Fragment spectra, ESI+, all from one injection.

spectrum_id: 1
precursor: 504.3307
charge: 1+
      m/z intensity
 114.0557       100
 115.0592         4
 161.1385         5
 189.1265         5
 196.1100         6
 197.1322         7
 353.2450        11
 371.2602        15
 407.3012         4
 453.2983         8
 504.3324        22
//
The ion is C29H46NO6+. Estimated probability 0.95. Retention 4.5 min.
Assigned peaks: m/z 504.3324 precursor; m/z 371.2602 C27H33N+•; m/z 197.1322 C15H17+; m/z 189.1265 C13H17O+; m/z 114.0557 C5H8NO2+
Structure candidates for C29H45NO6 [M+H]+, most likely first: C#CCC(NC(=O)CCC(C)C1CCC2C3C(O)CC4CC(O)CCC4(C)C3CC(O)C12C)C(=O)O (15%); not listed (85%)

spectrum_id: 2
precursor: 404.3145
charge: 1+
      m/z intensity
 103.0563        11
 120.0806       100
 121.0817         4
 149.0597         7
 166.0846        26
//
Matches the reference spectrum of Phe-C16:0. Formula C25H41NO3, ion [M+H]+, structure C(CCCCCCCC)CCCCCCC(=O)NC(Cc1ccccc1)C(=O)O. The isomer FA 16:0 amide of phenylalanine fits about as well. Retention 8.2 min.
Assigned peaks: m/z 149.0597 C9H9O2+; m/z 120.0806 C8H10N+

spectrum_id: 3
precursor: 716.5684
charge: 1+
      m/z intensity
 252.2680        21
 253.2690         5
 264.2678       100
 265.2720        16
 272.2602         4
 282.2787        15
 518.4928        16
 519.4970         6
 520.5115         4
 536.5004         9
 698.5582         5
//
HexCer 34:1;O3, C40H77NO9, [M+H]+ (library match). (hexosylceramide). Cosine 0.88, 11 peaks. Retention 9.5 min.
Assigned peaks: m/z 698.5582 C40H76NO8+ (H2O lost); m/z 518.4928 C34H64NO2+; m/z 282.2787 C18H36NO+; m/z 264.2678 C18H34N+; m/z 252.2680 C17H34N+

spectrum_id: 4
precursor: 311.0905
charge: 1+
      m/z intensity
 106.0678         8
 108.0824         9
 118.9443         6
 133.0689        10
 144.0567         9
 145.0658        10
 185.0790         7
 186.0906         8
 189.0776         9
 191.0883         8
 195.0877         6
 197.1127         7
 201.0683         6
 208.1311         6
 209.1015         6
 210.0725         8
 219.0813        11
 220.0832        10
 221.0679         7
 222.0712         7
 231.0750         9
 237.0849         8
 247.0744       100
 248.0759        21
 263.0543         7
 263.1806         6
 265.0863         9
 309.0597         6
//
The ion is C18H15O5+. Estimated probability 0.98. Retention 3.4 min.
Assigned peaks: m/z 265.0863 C17H13O3+ (CH2O2 lost); m/z 247.0744 C17H11O2+ (CH2O2 + H2O lost)

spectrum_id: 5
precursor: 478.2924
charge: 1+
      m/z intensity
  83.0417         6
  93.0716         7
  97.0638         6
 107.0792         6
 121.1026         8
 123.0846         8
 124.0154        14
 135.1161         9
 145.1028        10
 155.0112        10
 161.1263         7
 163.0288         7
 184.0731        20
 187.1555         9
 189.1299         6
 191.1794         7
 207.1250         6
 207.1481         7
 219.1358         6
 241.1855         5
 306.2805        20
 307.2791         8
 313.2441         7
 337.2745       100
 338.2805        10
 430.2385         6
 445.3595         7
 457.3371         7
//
The ion is C23H45NO7P+. Class: Glycerophospholipids. Estimated probability 0.99. Retention 6.2 min.
Assigned peaks: m/z 337.2745 C21H37O3+; m/z 191.1794 C14H23+; m/z 184.0731 C5H15NO4P+; m/z 155.0112 C3H8O5P+; m/z 135.1161 C10H15+; m/z 124.0154 C2H7NO3P+; m/z 97.0638 C6H9O+

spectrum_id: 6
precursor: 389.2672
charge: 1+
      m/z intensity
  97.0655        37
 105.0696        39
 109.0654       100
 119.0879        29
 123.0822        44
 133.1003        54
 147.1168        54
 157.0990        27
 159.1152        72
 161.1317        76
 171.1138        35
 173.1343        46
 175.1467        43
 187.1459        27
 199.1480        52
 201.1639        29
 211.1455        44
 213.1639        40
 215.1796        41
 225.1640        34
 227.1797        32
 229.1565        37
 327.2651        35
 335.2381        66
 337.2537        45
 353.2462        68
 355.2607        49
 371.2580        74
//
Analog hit: 12-Ketolithocholic acid | CC(CCC(=O)O)C1CCC2C3CCC4CC(O)CCC4(C)C3CC(=O)C12C | [M+H-H2O]+ | delta +15.9949 | +O. Ion formula C24H37O4+. The formula is firmer than the structure. Retention 5.5 min.
Assigned peaks: m/z 371.2580 C24H35O3+ (H2O lost); m/z 353.2462 C24H33O2+ (2 H2O lost); m/z 335.2381 C24H31O+ (3 H2O lost); m/z 227.1797 C17H23+; m/z 225.1640 C17H21+; m/z 215.1796 C16H23+; m/z 213.1639 C16H21+; m/z 201.1639 C15H21+; m/z 199.1480 C15H19+; m/z 161.1317 C12H17+; m/z 147.1168 C11H15+; m/z 133.1003 C10H13+; m/z 105.0696 C8H9+

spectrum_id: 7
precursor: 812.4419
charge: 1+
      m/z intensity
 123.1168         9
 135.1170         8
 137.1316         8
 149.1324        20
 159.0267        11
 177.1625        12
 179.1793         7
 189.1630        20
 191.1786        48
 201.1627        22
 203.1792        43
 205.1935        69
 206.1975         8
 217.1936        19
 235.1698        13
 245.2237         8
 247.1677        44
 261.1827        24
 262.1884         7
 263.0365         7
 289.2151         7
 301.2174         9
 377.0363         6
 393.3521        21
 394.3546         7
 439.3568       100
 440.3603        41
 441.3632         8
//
C41H66NO15+; most likely C41H62O15 as [M+NH4]+. No structure assigned. Class: Prenol lipids. Estimated probability 0.92. Retention 6.1 min.
Assigned peaks: m/z 439.3568 C30H47O2+; m/z 393.3521 C29H45+; m/z 377.0363 C13H13O13+; m/z 289.2151 C19H29O2+; m/z 235.1698 C15H23O2+; m/z 203.1792 C15H23+; m/z 201.1627 C15H21+; m/z 191.1786 C14H23+; m/z 189.1630 C14H21+; m/z 179.1793 C13H23+; m/z 149.1324 C11H17+; m/z 137.1316 C10H17+; m/z 135.1170 C10H15+; m/z 123.1168 C9H15+
Structure candidates for C41H62O15 [M+NH4]+, most likely first: Betavulgaroside IV, CC1(C)CCC2(C(=O)O)CCC3(C)C(=CCC4C5(C)CCC(OC6OC(C(=O)O)C(O)C(OC(OCC(=O)O)C(O)C(=O)O)C6O)C(C)(C)C5CCC43C)C2C1 (48%); CC1C(OC2OC(C(=O)O)C(O)C(O)C2OC2OC(C(=O)O)C(O)C(O)C2O)CCC2(C)C1CCC1(C)C2CC=C2C3CC(C)(C(=O)O)CCC3(C)CCC21C (9%); not listed (43%)

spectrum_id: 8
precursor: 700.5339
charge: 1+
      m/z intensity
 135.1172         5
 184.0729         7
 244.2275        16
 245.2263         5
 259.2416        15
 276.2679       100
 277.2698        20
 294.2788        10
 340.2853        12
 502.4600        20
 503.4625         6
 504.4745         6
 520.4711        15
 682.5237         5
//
[M+H]+ of HexCer 33:2;O3, C39H73NO9. Estimated probability 0.94. Retention 8.9 min.
Assigned peaks: m/z 682.5237 C39H72NO8+ (H2O lost); m/z 520.4711 C33H62NO3+; m/z 502.4600 C33H60NO2+; m/z 340.2853 C20H38NO3+; m/z 294.2788 C19H36NO+; m/z 276.2679 C19H34N+; m/z 259.2416 C19H31+; m/z 245.2263 C18H29+; m/z 244.2275 C14H30NO2+; m/z 135.1172 C10H15+

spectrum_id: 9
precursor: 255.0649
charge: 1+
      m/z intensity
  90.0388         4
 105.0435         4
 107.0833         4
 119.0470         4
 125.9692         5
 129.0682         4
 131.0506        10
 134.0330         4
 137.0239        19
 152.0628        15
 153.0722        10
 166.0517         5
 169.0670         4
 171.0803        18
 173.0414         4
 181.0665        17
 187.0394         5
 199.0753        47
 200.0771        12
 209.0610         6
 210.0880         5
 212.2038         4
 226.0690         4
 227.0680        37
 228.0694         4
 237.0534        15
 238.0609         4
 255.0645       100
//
The ion is C15H11O4+. Estimated probability 1.00. Retention 3.9 min.
Assigned peaks: m/z 255.0645 precursor; m/z 237.0534 C15H9O3+ (H2O lost); m/z 199.0753 C13H11O2+ (C2O2 lost); m/z 187.0394 C11H7O3+ (C4H4O lost); m/z 171.0803 C12H11O+ (C3O3 lost); m/z 152.0628 C12H8+•; m/z 137.0239 C7H5O3+
Structure candidates for C15H10O4 [M+H]+, most likely first: Hispidol, O=C1C(=Cc2ccc(O)cc2)Oc2cc(O)ccc21 (12%); Daidzein, O=c1c(-c2ccc(O)cc2)coc2cc(O)ccc12 (5%); not listed (83%)

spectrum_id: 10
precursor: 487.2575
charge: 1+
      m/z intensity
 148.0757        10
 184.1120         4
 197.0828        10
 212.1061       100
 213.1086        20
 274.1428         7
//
The ion is C30H35N2O4+. Estimated probability 0.93. Retention 5.4 min.
Assigned peaks: m/z 274.1428 C16H20NO3+; m/z 212.1061 C14H14NO+; m/z 197.0828 C13H11NO+•; m/z 184.1120 C13H14N+; m/z 148.0757 C9H10NO+

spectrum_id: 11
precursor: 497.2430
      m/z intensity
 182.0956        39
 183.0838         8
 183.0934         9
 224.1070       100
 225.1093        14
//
Unassigned. Retention 5.8 min.

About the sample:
Species: Mus musculus
Acquired on: impact
Material: caecum tissue
Extract: methanol-water (1:1)
Health: healthy
Method: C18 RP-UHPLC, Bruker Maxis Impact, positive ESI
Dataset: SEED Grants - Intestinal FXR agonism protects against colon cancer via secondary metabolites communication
Keywords: SEED Grants, Mouse, GNPS, Metabolomics
MassIVE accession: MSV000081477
